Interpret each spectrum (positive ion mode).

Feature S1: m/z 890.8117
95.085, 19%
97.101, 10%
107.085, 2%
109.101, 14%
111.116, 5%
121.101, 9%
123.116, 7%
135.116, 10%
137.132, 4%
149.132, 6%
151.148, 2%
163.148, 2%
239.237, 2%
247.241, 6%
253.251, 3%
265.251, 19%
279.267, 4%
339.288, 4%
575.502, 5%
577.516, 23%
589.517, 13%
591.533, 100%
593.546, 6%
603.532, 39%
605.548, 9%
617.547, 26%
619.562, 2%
[M+NH4]+ of TG 53:2, C56H104O6 (rule-based lipid annotation). Only the total of carbons and double bonds is known. Eluted at 71.1 min.
Assigned peaks: 95.085 C7H11+ | 97.101 C7H13+ | 109.101 C8H13+ | 111.116 C8H15+ | 121.101 C9H13+ | 123.116 C9H15+ | 135.116 C10H15+ | 137.132 C10H17+ | 149.132 C11H17+ | 247.241 C18H31+ | 265.251 C18H33O+ | 339.288 C21H39O3+ | 575.502 C37H67O4+ | 577.516 C37H69O4+ | 589.517 C38H69O4+ | 591.533 C38H71O4+ | 603.532 C39H71O4+ | 605.548 C39H73O4+ | 617.547 C40H73O4+

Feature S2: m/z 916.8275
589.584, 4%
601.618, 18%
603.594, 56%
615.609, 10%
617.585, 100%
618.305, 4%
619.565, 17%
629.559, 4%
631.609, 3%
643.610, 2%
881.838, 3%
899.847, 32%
Composition C58H110NO6+; not identified further. Likely class: Glycerolipids. Eluted at 71.1 min.
Assigned peaks: 617.585 C41H77O3+ | 619.565 C40H75O4+

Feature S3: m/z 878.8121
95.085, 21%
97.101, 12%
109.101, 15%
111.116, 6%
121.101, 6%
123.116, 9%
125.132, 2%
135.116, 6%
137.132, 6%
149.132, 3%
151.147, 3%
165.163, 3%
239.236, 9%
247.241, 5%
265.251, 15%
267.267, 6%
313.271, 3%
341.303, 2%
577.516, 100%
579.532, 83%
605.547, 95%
Level 3: TG 52:1 | C55H104O6 | [M+NH4]+. Only the total of carbons and double bonds is known. Eluted at 71.4 min.
Assigned peaks: 95.085 C7H11+ | 97.101 C7H13+ | 109.101 C8H13+ | 111.116 C8H15+ | 121.101 C9H13+ | 123.116 C9H15+ | 135.116 C10H15+ | 137.132 C10H17+ | 239.236 C16H31O+ | 247.241 C18H31+ | 265.251 C18H33O+ | 267.267 C18H35O+ | 577.516 C37H69O4+ | 579.532 C37H71O4+ | 605.547 C39H73O4+

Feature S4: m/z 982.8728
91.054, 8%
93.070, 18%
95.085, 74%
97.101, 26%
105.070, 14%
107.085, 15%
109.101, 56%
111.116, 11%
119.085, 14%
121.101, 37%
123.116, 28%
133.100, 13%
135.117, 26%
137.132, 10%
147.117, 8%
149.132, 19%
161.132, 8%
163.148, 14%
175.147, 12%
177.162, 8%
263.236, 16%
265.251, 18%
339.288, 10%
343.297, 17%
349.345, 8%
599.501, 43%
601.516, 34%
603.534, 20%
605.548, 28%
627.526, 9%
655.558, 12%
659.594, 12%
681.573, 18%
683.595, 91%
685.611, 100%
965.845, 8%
Lipid: TG 60:5 (C63H112O6, [M+NH4]+). Sum composition; the individual chains are not resolved. Eluted at 71.7 min.
Assigned peaks: 91.054 C7H7+ | 93.070 C7H9+ | 95.085 C7H11+ | 97.101 C7H13+ | 105.070 C8H9+ | 107.085 C8H11+ | 109.101 C8H13+ | 111.116 C8H15+ | 119.085 C9H11+ | 121.101 C9H13+ | 123.116 C9H15+ | 133.100 C10H13+ | 135.117 C10H15+ | 137.132 C10H17+ | 147.117 C11H15+ | 149.132 C11H17+ | 161.132 C12H17+ | 163.148 C12H19+ | 175.147 C13H19+ | 263.236 C18H31O+ | 265.251 C18H33O+ | 339.288 C21H39O3+ | 343.297 C24H39O+ | 349.345 C24H45O+ | 599.501 C39H67O4+ | 601.516 C39H69O4+ | 603.534 C39H71O4+ | 605.548 C39H73O4+ | 659.594 C43H79O4+ | 683.595 C45H79O4+ | 685.611 C45H81O4+

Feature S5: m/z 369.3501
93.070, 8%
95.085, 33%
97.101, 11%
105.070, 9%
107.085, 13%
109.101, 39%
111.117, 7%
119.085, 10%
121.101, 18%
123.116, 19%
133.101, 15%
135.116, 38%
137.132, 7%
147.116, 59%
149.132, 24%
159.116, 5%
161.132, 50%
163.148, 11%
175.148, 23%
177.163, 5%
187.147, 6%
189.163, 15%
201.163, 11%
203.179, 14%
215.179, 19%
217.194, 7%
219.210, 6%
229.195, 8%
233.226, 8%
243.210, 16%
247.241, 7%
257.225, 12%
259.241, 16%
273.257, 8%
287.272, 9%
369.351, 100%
Composition C27H45+; not identified further. Eluted at 72.2 min.
Assigned peaks: 93.070 C7H9+ | 95.085 C7H11+ | 97.101 C7H13+ | 105.070 C8H9+ | 107.085 C8H11+ | 109.101 C8H13+ | 111.117 C8H15+ | 119.085 C9H11+ | 121.101 C9H13+ | 123.116 C9H15+ | 133.101 C10H13+ | 135.116 C10H15+ | 137.132 C10H17+ | 147.116 C11H15+ | 149.132 C11H17+ | 159.116 C12H15+ | 161.132 C12H17+ | 163.148 C12H19+ | 175.148 C13H19+ | 177.163 C13H21+ | 187.147 C14H19+ | 189.163 C14H21+ | 201.163 C15H21+ | 203.179 C15H23+ | 215.179 C16H23+ | 217.194 C16H25+ | 219.210 C16H27+ | 229.195 C17H25+ | 233.226 C17H29+ | 243.210 C18H27+ | 247.241 C18H31+ | 257.225 C19H29+ | 259.241 C19H31+ | 273.257 C20H33+ loss of C7H12 | 287.272 C21H35+ loss of C6H10 | 369.351 C27H45+ (precursor)

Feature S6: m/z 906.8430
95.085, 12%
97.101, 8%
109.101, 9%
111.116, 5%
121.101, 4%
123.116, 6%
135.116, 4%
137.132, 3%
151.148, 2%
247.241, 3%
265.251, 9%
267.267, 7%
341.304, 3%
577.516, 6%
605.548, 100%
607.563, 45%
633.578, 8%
triacylglycerol; TG 54:1; C57H108O6; [M+NH4]+. Eluted at 72.3 min.
Assigned peaks: 95.085 C7H11+ | 97.101 C7H13+ | 109.101 C8H13+ | 111.116 C8H15+ | 121.101 C9H13+ | 123.116 C9H15+ | 135.116 C10H15+ | 265.251 C18H33O+ | 267.267 C18H35O+ | 577.516 C37H69O4+ | 605.548 C39H73O4+ | 607.563 C39H75O4+ | 633.578 C41H77O4+

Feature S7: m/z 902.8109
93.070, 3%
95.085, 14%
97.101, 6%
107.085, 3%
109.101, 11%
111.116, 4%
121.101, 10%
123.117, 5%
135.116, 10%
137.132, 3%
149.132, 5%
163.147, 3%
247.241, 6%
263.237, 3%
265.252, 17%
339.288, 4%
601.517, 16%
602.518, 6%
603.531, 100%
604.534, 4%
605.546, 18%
Lipid: TG 54:3 (C57H104O6, [M+NH4]+). Sum composition; the individual chains are not resolved. Eluted at 72.7 min.
Assigned peaks: 95.085 C7H11+ | 97.101 C7H13+ | 109.101 C8H13+ | 111.116 C8H15+ | 121.101 C9H13+ | 123.117 C9H15+ | 135.116 C10H15+ | 149.132 C11H17+ | 247.241 C18H31+ | 265.252 C18H33O+ | 339.288 C21H39O3+ | 601.517 C39H69O4+ | 603.531 C39H71O4+ | 605.546 C39H73O4+

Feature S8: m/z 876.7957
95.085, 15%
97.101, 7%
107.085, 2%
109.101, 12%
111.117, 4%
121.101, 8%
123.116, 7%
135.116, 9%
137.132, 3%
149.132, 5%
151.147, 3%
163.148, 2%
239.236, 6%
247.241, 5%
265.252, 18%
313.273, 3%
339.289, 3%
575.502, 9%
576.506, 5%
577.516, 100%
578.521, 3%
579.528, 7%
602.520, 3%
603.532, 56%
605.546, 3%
triacylglycerol; TG 52:2; C55H102O6; [M+NH4]+. Only the total of carbons and double bonds is known. Eluted at 73.4 min.
Assigned peaks: 95.085 C7H11+ | 97.101 C7H13+ | 109.101 C8H13+ | 111.117 C8H15+ | 121.101 C9H13+ | 123.116 C9H15+ | 135.116 C10H15+ | 149.132 C11H17+ | 239.236 C16H31O+ | 247.241 C18H31+ | 265.252 C18H33O+ | 575.502 C37H67O4+ | 577.516 C37H69O4+ | 603.532 C39H71O4+

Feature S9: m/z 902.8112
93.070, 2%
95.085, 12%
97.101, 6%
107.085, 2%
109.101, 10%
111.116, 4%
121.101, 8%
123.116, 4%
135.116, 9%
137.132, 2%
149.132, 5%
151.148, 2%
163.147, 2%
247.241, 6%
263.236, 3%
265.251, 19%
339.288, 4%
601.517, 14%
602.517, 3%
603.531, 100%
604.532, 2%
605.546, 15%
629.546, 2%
triacylglycerol; TG 54:3; C57H104O6; [M+NH4]+. Sum composition; the individual chains are not resolved. Eluted at 73.8 min.
Assigned peaks: 95.085 C7H11+ | 97.101 C7H13+ | 109.101 C8H13+ | 111.116 C8H15+ | 121.101 C9H13+ | 123.116 C9H15+ | 135.116 C10H15+ | 149.132 C11H17+ | 247.241 C18H31+ | 265.251 C18H33O+ | 339.288 C21H39O3+ | 601.517 C39H69O4+ | 603.531 C39H71O4+ | 605.546 C39H73O4+

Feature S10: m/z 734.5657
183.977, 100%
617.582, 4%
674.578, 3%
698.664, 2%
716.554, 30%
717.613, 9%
Composition C40H81NO8P+; not identified further. Eluted at 74.1 min.
Assigned peaks: 716.554 C40H79NO7P+ loss of H2O

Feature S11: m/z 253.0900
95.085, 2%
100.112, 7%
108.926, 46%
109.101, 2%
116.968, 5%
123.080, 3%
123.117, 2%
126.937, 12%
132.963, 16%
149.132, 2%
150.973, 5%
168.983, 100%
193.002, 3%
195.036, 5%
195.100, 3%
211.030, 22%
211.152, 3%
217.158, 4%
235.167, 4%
Unknown. Eluted at 74.3 min.

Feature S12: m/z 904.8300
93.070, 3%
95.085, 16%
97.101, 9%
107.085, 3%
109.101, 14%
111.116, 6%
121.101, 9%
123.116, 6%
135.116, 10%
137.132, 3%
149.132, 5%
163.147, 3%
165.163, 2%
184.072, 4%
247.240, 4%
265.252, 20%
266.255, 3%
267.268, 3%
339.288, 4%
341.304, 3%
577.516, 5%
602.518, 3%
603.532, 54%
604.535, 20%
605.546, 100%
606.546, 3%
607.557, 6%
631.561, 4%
[M+NH4]+ of TG 54:2, C57H106O6 (rule-based lipid annotation). Only the total of carbons and double bonds is known. Eluted at 74.5 min.
Assigned peaks: 95.085 C7H11+ | 97.101 C7H13+ | 109.101 C8H13+ | 111.116 C8H15+ | 121.101 C9H13+ | 123.116 C9H15+ | 135.116 C10H15+ | 149.132 C11H17+ | 265.252 C18H33O+ | 577.516 C37H69O4+ | 603.532 C39H71O4+ | 605.546 C39H73O4+ | 631.561 C41H75O4+

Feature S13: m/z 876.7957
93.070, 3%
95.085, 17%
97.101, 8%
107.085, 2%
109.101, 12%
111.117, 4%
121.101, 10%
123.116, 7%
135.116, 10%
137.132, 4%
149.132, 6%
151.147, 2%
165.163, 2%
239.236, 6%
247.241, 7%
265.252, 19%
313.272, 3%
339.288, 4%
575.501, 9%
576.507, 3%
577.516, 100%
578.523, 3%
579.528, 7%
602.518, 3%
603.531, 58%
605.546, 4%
triacylglycerol; TG 52:2; C55H102O6; [M+NH4]+. Eluted at 75.5 min.
Assigned peaks: 95.085 C7H11+ | 97.101 C7H13+ | 109.101 C8H13+ | 111.117 C8H15+ | 121.101 C9H13+ | 123.116 C9H15+ | 135.116 C10H15+ | 137.132 C10H17+ | 149.132 C11H17+ | 239.236 C16H31O+ | 247.241 C18H31+ | 265.252 C18H33O+ | 575.501 C37H67O4+ | 577.516 C37H69O4+ | 603.531 C39H71O4+ | 605.546 C39H73O4+

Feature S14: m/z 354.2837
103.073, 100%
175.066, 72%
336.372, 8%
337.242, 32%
Unknown. Eluted at 78.6 min.

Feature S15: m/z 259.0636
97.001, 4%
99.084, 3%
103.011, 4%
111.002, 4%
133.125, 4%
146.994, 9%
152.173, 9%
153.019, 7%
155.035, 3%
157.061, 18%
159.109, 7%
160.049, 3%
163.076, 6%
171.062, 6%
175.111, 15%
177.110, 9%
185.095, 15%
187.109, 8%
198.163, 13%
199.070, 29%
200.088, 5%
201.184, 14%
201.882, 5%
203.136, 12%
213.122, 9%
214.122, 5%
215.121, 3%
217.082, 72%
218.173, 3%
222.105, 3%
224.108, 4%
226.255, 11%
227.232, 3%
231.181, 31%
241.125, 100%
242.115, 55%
Unassigned. Eluted at 81.0 min.

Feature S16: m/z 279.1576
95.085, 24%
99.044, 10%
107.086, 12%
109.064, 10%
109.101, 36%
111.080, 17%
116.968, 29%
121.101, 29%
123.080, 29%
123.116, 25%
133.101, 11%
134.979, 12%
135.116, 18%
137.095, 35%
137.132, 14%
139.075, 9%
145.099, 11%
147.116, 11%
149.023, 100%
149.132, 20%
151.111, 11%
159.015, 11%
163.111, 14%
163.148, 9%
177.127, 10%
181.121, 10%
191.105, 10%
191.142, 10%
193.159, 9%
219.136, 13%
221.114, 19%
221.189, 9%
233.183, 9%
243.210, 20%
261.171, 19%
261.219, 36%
Composition C16H23O4+; not identified further. Eluted at 81.1 min.
Assigned peaks: 95.085 C7H11+ | 99.044 C5H7O2+ | 107.086 C8H11+ | 109.064 C7H9O+ | 109.101 C8H13+ | 111.080 C7H11O+ | 121.101 C9H13+ | 123.080 C8H11O+ | 123.116 C9H15+ | 133.101 C10H13+ | 135.116 C10H15+ | 137.095 C9H13O+ | 137.132 C10H17+ | 139.075 C8H11O2+ | 147.116 C11H15+ | 149.023 C8H5O3+ | 149.132 C11H17+ | 151.111 C10H15O+ | 163.111 C11H15O+ | 163.148 C12H19+ | 177.127 C12H17O+ | 181.121 C11H17O2+ loss of C5H6O2 | 191.105 C12H15O2+ loss of C4H8O2 | 191.142 C13H19O+ loss of C3H4O3 | 193.159 C13H21O+ loss of C3H2O3

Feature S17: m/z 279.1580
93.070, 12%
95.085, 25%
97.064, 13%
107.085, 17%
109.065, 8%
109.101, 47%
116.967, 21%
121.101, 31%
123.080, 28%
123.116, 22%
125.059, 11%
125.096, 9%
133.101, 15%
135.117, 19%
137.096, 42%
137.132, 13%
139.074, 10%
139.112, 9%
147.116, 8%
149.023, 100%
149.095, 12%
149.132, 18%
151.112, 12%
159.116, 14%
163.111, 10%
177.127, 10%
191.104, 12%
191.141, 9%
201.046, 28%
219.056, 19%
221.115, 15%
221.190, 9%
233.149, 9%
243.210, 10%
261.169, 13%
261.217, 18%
Likely formula C16H22O4 ([M+H]+, ion C16H23O4+). Eluted at 82.2 min.
Ranked candidates for C16H22O4 [M+H]+: Dibutyl phthalate, CCCCOC(=O)c1ccccc1C(=O)OCCCC (30%) | Diisobutyl phthalate, CC(C)COC(=O)c1ccccc1C(=O)OCC(C)C (5%) | something else (65%)
Assigned peaks: 93.070 C7H9+ | 95.085 C7H11+ | 97.064 C6H9O+ | 107.085 C8H11+ | 109.065 C7H9O+ | 109.101 C8H13+ | 121.101 C9H13+ | 123.080 C8H11O+ | 123.116 C9H15+ | 125.059 C7H9O2+ | 125.096 C8H13O+ | 133.101 C10H13+ | 135.117 C10H15+ | 137.096 C9H13O+ | 137.132 C10H17+ | 139.074 C8H11O2+ | 139.112 C9H15O+ | 147.116 C11H15+ | 149.023 C8H5O3+ | 149.095 C10H13O+ | 149.132 C11H17+ | 151.112 C10H15O+ | 159.116 C12H15+ | 163.111 C11H15O+ | 177.127 C12H17O+

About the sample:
Sample origin: Mus musculus
Mass spectrometer: LTQ Orbitrap Velos
Material: lung
Method: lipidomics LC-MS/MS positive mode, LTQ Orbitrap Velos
Time: 2 days
Title: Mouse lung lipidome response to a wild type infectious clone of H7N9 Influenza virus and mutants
